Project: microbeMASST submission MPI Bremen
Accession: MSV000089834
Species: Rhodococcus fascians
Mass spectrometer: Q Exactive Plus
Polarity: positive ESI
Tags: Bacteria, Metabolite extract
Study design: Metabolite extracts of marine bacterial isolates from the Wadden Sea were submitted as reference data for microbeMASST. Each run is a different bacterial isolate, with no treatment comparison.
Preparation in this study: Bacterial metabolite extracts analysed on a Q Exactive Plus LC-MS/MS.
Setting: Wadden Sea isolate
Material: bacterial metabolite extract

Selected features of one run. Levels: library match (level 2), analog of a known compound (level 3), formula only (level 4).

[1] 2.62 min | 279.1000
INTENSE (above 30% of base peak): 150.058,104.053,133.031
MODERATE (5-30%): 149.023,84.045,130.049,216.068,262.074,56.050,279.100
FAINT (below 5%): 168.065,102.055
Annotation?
[M+H]+, C10H18N2O5S, CSCCC(N=C(O)CCC(N)C(=O)O)C(=O)O, gamma-Glutamylmethionine [level 2].
Assigned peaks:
- 279.100: C10H19N2O5S+ (precursor)
- 262.074: C10H16NO5S+ (loss of NH3)
- 216.068: C9H14NO3S+ (loss of CH5NO2)
- 168.065: C8H10NO3+
- 150.058: C5H12NO2S+
- 133.031: C5H9O2S+ (*C(CCSC)C(=O)O)
- 130.049: C5H8NO3+
- 104.053: C4H10NS+
- 102.055: C4H8NO2+ (*CCC(N)C(=O)O)
- 84.045: C4H6NO+
- 56.050: C3H6N+

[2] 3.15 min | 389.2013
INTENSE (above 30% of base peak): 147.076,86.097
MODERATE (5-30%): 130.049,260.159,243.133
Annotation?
Likely formula C16H28N4O7 ([M+H]+, ion C16H29N4O7+). Estimated probability 1.00.
Assigned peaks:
- 243.133: C11H19N2O4+
- 147.076: C5H11N2O3+
- 130.049: C5H8NO3+
- 86.097: C5H12N+
Candidates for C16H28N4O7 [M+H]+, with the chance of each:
- CC(C)CC(NC(=O)CCC(N)C(=O)O)C(=O)NC(CCC(N)=O)C(=O)O (in silico): 0.15
- other: 0.85

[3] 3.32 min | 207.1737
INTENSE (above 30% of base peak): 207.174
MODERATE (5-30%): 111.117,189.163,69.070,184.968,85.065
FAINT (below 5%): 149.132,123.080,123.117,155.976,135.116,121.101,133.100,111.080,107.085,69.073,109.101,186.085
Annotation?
Ion formula C14H23O+; adduct and structure open. Estimated probability 1.00.
Assigned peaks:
- 207.174: C14H23O+ (precursor)
- 189.163: C14H21+ (loss of H2O)
- 149.132: C11H17+ (loss of C3H6O)
- 135.116: C10H15+ (loss of C4H8O)
- 133.100: C10H13+ (loss of C4H10O)
- 123.080: C8H11O+ (loss of C6H12)
- 121.101: C9H13+ (loss of C5H10O)
- 111.117: C8H15+ (loss of C6H8O)
- 111.080: C7H11O+ (loss of C7H12)
- 109.101: C8H13+ (loss of C6H10O)
- 107.085: C8H11+
- 85.065: C5H9O+
- 69.070: C5H9+

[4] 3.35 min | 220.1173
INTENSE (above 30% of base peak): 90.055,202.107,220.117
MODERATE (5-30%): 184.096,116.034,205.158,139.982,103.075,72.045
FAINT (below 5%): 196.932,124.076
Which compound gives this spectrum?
C9H17NO5, seen as [M+H]+. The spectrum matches pantothenic acid, CC(C)(CO)C(O)C(=O)NCCC(=O)O (MSI level 2).
Assigned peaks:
- 220.117: C9H18NO5+ (precursor)
- 202.107: C9H16NO4+ (loss of H2O)
- 184.096: C9H14NO3+ (loss of 2 H2O)
- 124.076: C7H10NO+ (loss of C2H8O4)
- 116.034: C4H6NO3+ (*C(=O)NCCC(=O)O)
- 103.075: C5H11O2+ (*C(O)C(C)(C)CO)
- 90.055: C3H8NO2+
- 72.045: C3H6NO+

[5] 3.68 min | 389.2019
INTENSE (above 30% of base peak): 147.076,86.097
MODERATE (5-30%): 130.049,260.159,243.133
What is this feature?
Likely formula C16H28N4O7 ([M+H]+, ion C16H29N4O7+). Likely class: Carboxylic acids and derivatives. Estimated probability 1.00.
Assigned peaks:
- 260.159: C11H22N3O4+
- 243.133: C11H19N2O4+
- 147.076: C5H11N2O3+
- 130.049: C5H8NO3+
- 86.097: C5H12N+
Candidates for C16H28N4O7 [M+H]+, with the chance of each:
- CC(C)CC(NC(=O)CCC(N)C(=O)O)C(=O)NC(CCC(N)=O)C(=O)O (in silico): 0.15
- other: 0.85

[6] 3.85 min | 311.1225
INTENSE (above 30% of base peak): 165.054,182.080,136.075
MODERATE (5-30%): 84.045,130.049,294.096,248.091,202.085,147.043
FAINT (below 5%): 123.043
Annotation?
Glutamyltyrosine, C14H18N2O6, [M+H]+, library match (level 2). SMILES NC(CCC(O)=NC(Cc1ccc(O)cc1)C(=O)O)C(=O)O. Compound class: Organic acids and derivatives / Carboxylic acids and derivatives.
Assigned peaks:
- 294.096: C14H16NO6+ (loss of NH3)
- 248.091: C13H14NO4+ (loss of CH5NO2)
- 202.085: C12H12NO2+
- 182.080: C9H12NO3+
- 165.054: C9H9O3+ (*C(Cc1ccc(O)cc1)C(=O)O)
- 147.043: C9H7O2+
- 136.075: C8H10NO+ tyrosine immonium
- 130.049: C5H8NO3+
- 123.043: C7H7O2+
- 84.045: C4H6NO+

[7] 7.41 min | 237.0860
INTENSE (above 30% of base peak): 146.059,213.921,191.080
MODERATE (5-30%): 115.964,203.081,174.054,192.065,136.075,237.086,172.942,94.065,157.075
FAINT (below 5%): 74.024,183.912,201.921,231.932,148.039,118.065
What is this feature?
Likely formula C11H12N2O4 ([M+H]+, ion C11H13N2O4+). Estimated probability 0.92.
Assigned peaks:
- 237.086: C11H13N2O4+ (precursor)
- 192.065: C10H10NO3+ (loss of CH3NO)
- 191.080: C10H11N2O2+ (loss of CH2O2)
- 174.054: C10H8NO2+ (loss of CH5NO2)
- 157.075: C10H9N2+ (loss of CH4O4)
- 146.059: C9H8NO+ (loss of C2H5NO3)
- 136.075: C8H10NO+
- 94.065: C6H8N+
- 74.024: C2H4NO2+
Candidates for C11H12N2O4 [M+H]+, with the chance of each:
- Formylkynurenine, NC(CC(=O)c1ccccc1NC=O)C(=O)O: 0.35
- 3-(3-hydroxy-2-oxo-2,3-dihydro-1H-indol-3-yl)-alanine, NC(CC1(O)C(=O)Nc2ccccc21)C(=O)O: 0.11
- O=C(O)C1CC2(O)c3ccccc3NC2(O)N1: 0.07
- 4-(2-aminophenyl)-2-formamido-4-oxobutanoic acid, Nc1ccccc1C(=O)CC(NC=O)C(=O)O: 0.06
- 2-amino-3-(3,4-dihydroxyindol-3-yl)propanoic acid, NC(CC1(O)C=Nc2cccc(O)c21)C(=O)O: 0.06
- other: 0.35

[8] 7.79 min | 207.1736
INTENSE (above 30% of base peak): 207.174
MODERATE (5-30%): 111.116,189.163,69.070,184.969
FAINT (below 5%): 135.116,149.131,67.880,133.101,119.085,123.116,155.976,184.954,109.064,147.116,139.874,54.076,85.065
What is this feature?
Ion formula C14H23O+; adduct and structure open. Estimated probability 1.00.
Assigned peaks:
- 207.174: C14H23O+ (precursor)
- 189.163: C14H21+ (loss of H2O)
- 149.131: C11H17+ (loss of C3H6O)
- 147.116: C11H15+ (loss of C3H8O)
- 135.116: C10H15+ (loss of C4H8O)
- 133.101: C10H13+ (loss of C4H10O)
- 119.085: C9H11+ (loss of C5H12O)
- 111.116: C8H15+ (loss of C6H8O)
- 109.064: C7H9O+ (loss of C7H14)
- 85.065: C5H9O+
- 69.070: C5H9+

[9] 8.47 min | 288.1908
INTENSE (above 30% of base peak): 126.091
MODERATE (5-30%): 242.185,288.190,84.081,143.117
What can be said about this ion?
Likely formula C13H25N3O4 ([M+H]+, ion C13H26N3O4+). Likely class: Carboxylic acids and derivatives. Estimated probability 0.96.
Assigned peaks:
- 288.190: C13H26N3O4+ (precursor)
- 242.185: C12H24N3O2+ (loss of CH2O2)
- 143.117: C7H15N2O+
- 126.091: C7H12NO+
- 84.081: C5H10N+

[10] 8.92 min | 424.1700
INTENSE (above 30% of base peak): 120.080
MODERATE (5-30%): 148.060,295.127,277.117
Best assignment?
Likely formula C19H25N3O8 ([M+H]+, ion C19H26N3O8+). Likely class: Carboxylic acids and derivatives. Estimated probability 0.99.
Assigned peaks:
- 295.127: C14H19N2O5+
- 277.117: C14H17N2O4+
- 148.060: C5H10NO4+
- 120.080: C8H10N+
Candidates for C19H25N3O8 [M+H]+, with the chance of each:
- NC(CCC(=O)NC(Cc1ccccc1)C(=O)NC(CCC(=O)O)C(=O)O)C(=O)O (in silico): 0.15
- Glu-Phe-Glu, NC(CCC(=O)O)C(=O)NC(Cc1ccccc1)C(=O)NC(CCC(=O)O)C(=O)O: 0.04
- other: 0.81

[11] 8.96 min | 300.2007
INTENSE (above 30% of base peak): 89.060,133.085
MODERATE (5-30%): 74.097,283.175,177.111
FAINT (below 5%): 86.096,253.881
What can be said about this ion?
Ion formula C12H30NO7+; adduct and structure open. Estimated probability 1.00.
Assigned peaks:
- 283.175: C12H27O7+ (loss of NH3)
- 133.085: C6H13O3+
- 89.060: C4H9O2+

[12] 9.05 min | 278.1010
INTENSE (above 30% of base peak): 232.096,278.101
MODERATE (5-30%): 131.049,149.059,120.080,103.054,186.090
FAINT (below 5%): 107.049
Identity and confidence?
Likely formula C14H15NO5 ([M+H]+, ion C14H16NO5+). Likely class: Carboxylic acids and derivatives. Estimated probability 0.85.
Assigned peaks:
- 278.101: C14H16NO5+ (precursor)
- 232.096: C13H14NO3+ (loss of CH2O2)
- 149.059: C9H9O2+
- 131.049: C9H7O+
- 120.080: C8H10N+
- 103.054: C8H7+
Candidates, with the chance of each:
- O=C(O)C1CCC(=O)N1C(Cc1ccccc1)C(=O)O as [M+H]+ (in silico): 0.17
- 2-[[(1R)-1-carboxy-2-phenylethyl]amino]pentanedioic acid, O=C(O)CCC(NC(Cc1ccccc1)C(=O)O)C(=O)O as [M+H-H2O]+: 0.07
- O=C(O)C1CC(=O)N(C(Cc2ccccc2)C(=O)O)C1 as [M+H]+: 0.05
- CC(=CC(=O)O)C(=O)NC(Cc1ccccc1)C(=O)O as [M+H]+: 0.04
- other: 0.67
